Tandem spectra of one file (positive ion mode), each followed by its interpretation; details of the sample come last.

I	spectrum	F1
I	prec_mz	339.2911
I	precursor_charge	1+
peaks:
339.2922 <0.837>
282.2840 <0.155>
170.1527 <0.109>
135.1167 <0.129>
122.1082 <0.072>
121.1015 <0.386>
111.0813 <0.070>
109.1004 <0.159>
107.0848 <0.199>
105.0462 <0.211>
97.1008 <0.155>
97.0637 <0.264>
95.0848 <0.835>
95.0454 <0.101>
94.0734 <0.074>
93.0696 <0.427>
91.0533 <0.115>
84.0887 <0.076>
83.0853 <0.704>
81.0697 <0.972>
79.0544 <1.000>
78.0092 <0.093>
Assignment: Level 3: related to the [M+H-H2O]+ ion of Avocadene 1-acetate, C=CCCCCCCCCCCCC(O)CC(O)COC(C)=O, with +C2H4 (+28.0313 Da). (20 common, 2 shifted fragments) Ion formula C21H39O3+. The link is tentative. It comes off at 3.9 min.
Assigned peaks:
- 79.0544 = C6H7+
- 81.0697 = C6H9+
- 83.0853 = C6H11+
- 93.0696 = C7H9+
- 95.0848 = C7H11+
- 97.1008 = C7H13+
- 107.0848 = C8H11+
- 109.1004 = C8H13+
- 111.0813 = C7H11O+
- 121.1015 = C9H13+
- 135.1167 = C10H15+
- 339.2922 = precursor

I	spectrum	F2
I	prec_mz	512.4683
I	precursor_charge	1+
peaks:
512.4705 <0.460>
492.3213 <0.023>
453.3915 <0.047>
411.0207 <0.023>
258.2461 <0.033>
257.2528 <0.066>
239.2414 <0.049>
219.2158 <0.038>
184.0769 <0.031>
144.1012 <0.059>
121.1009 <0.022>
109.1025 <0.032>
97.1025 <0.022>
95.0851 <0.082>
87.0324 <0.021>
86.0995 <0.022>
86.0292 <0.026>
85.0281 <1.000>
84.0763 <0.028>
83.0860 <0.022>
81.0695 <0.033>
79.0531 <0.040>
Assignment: Fragments are those of a acylcarnitine. Mass fits CAR 24:0, C31H61NO4, as [M+H]+. It comes off at 4.2 min.
Assigned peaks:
- 85.0281 = C4H5O2+
- 95.0851 = C7H11+
- 144.1012 = C7H14NO2+
- 512.4705 = precursor

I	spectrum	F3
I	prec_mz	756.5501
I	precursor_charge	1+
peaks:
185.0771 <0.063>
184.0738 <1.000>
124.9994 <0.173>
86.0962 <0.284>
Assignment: [M+H]+ of PC 34:3, C42H78NO8P. It comes off at 5.5 min.
Assigned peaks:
- 86.0962 = C5H12N+

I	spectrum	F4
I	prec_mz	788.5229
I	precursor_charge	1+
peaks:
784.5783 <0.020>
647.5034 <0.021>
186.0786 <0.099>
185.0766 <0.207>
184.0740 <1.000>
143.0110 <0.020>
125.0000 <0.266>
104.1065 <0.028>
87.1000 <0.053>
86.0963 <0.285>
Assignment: Composition C43H76NNaO8P+; not identified further. Class: Glycerophospholipids. Another ion of the same compound would help confirm this. It comes off at 5.6 min.
Assigned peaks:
- 86.0963 = C5H12N+

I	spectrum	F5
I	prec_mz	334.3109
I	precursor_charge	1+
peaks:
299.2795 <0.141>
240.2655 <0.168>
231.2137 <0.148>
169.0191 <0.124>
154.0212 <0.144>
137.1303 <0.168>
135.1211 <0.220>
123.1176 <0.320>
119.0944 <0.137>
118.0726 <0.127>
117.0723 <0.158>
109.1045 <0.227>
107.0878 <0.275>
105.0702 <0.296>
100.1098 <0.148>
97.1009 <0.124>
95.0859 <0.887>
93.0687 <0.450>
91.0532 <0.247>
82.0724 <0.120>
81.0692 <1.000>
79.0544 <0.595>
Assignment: Composition C22H40NO+; not identified further. It comes off at 4.2 min.
Assigned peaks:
- 79.0544 = C6H7+
- 81.0692 = C6H9+
- 95.0859 = C7H11+
- 97.1009 = C7H13+
- 105.0702 = C8H9+
- 123.1176 = C9H15+

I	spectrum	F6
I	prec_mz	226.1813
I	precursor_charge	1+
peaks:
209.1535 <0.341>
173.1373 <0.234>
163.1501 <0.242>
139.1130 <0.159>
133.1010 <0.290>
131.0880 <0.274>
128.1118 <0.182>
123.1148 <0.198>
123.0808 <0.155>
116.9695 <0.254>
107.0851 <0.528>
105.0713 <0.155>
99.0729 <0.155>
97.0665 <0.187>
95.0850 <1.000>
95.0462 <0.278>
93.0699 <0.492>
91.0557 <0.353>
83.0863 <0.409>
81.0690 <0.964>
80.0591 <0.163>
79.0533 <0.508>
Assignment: Composition C13H24NO2+; not identified further. It comes off at 4.2 min.
Assigned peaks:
- 81.0690 = C6H9+ (C7H15NO2 lost)
- 83.0863 = C6H11+ (C7H13NO2 lost)
- 93.0699 = C7H9+ (C6H15NO2 lost)
- 95.0850 = C7H11+ (C6H13NO2 lost)
- 107.0851 = C8H11+ (C5H13NO2 lost)
- 123.0808 = C8H11O+ (C5H13NO lost)
- 133.1010 = C10H13+ (C3H11NO2 lost)
- 209.1535 = C13H21O2+ (NH3 lost)

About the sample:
Species: Mus musculus
Instrument: maXis
Preparation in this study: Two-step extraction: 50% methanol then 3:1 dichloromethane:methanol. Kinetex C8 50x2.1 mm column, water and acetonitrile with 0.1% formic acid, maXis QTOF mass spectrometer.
Material: heart tissue
Health: uninfected control
Project: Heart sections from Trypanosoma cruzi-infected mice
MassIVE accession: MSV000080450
